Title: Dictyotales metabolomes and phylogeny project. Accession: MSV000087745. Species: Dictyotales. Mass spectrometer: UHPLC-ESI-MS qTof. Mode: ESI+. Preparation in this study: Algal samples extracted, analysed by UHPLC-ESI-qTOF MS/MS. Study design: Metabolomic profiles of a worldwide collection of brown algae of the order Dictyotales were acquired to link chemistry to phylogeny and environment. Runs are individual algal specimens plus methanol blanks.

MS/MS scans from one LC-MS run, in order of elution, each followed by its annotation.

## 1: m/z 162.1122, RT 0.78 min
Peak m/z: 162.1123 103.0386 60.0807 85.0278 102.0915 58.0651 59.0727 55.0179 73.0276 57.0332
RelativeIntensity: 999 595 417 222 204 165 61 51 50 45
The ion is C7H16NO3+. Estimated probability 1.00.
Peak formulas, by exact mass: 55.0179 C3H3O+; 57.0332 C3H5O+; 58.0651 C3H8N+; 60.0807 C3H10N+; 73.0276 C3H5O2+; 85.0278 C4H5O2+; 102.0915 C5H12NO+; 103.0386 C4H7O3+; 162.1123 C7H16NO3+ precursor

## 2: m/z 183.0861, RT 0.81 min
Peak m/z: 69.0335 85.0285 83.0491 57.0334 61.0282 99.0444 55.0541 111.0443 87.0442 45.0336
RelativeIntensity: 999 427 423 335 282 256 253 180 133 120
Level 3: C6H14O6 | [M+H]+ | Mannitol or isomer | OCC(O)C(O)C(O)C(O)CO.
Peak formulas, by exact mass: 55.0541 C4H7+; 57.0334 C3H5O+; 61.0282 C2H5O2+; 69.0335 C4H5O+; 83.0491 C5H7O+; 85.0285 C4H5O2+; 87.0442 C4H7O2+; 99.0444 C5H7O2+; 111.0443 C6H7O2+

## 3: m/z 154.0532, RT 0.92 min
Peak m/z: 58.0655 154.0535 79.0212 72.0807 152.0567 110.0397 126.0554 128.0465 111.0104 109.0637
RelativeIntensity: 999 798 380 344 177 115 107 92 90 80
Likely formula C4H11NO3S ([M+H]+, ion C4H12NO3S+). Estimated probability 0.91.
Structure candidates for C4H11NO3S [M+H]+, most likely first: 2-(ethylamino)ethanesulfonic acid, CCNCCS(=O)(=O)O 0.21; 2-(Dimethylamino)ethanesulfonic acid, CN(C)CCS(=O)(=O)O 0.04; not listed 0.75
Peak formulas, by exact mass: 58.0655 C3H8N+; 72.0807 C4H10N+; 79.0212 C2H7OS+; 111.0104 C2H7O3S+; 154.0535 C4H12NO3S+ precursor

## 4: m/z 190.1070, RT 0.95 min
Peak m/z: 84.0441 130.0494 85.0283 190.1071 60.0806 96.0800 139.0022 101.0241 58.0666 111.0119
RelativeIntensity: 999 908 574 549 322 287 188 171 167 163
The ion is C8H16NO4+. Class: Carboxylic acids and derivatives. Estimated probability 0.99.
Peak formulas, by exact mass: 60.0806 C3H10N+; 84.0441 C4H6NO+; 85.0283 C4H5O2+; 96.0800 C6H10N+; 101.0241 C4H5O3+; 130.0494 C5H8NO3+; 190.1071 C8H16NO4+ precursor

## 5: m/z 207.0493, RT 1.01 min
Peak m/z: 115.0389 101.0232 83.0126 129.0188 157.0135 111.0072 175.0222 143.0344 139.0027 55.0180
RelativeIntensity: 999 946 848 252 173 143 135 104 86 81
Likely formula C7H10O7 ([M+H]+, ion C7H11O7+). Estimated probability 0.98.
Peak formulas, by exact mass: 55.0180 C3H3O+; 83.0126 C4H3O2+; 101.0232 C4H5O3+; 111.0072 C5H3O3+; 115.0389 C5H7O3+; 129.0188 C5H5O4+; 143.0344 C6H7O4+; 157.0135 C6H5O5+

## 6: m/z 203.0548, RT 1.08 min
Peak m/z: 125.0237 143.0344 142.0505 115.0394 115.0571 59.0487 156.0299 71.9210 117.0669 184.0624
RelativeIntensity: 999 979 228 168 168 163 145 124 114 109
The ion is C8H11O6+. Estimated probability 0.91.
Peak formulas, by exact mass: 59.0487 C3H7O+; 115.0394 C5H7O3+; 125.0237 C6H5O3+; 143.0344 C6H7O4+

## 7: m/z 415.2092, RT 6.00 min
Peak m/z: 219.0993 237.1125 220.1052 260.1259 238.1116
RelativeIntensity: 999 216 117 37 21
The ion is C22H32NaO6+. Class: Pyrans. Estimated probability 0.98.
Peak formulas, by exact mass: 219.0993 C11H16NaO3+; 237.1125 C13H17O4+

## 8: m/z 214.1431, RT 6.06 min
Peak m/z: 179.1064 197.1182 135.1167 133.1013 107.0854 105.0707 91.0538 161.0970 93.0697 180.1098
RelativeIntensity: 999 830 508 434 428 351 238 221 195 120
Likely formula C11H16O3 ([M+NH4]+, ion C11H20NO3+). Estimated probability 0.98.
Structure candidates for C11H16O3 [M+NH4]+, most likely first: Loliolide, CC1(C)CC(O)CC2(C)OC(=O)C=C12 0.48; 8-hydroxy-5,5-dimethyl-4-oxatricyclo[5.2.1.02,6]decan-3-one, CC1(C)OC(=O)C2C3CC(O)C(C3)C21 0.12; not listed 0.40
Peak formulas, by exact mass: 91.0538 C7H7+; 93.0697 C7H9+; 105.0707 C8H9+; 107.0854 C8H11+; 133.1013 C10H13+; 135.1167 C10H15+; 161.0970 C11H13O+; 179.1064 C11H15O2+; 197.1182 C11H17O3+
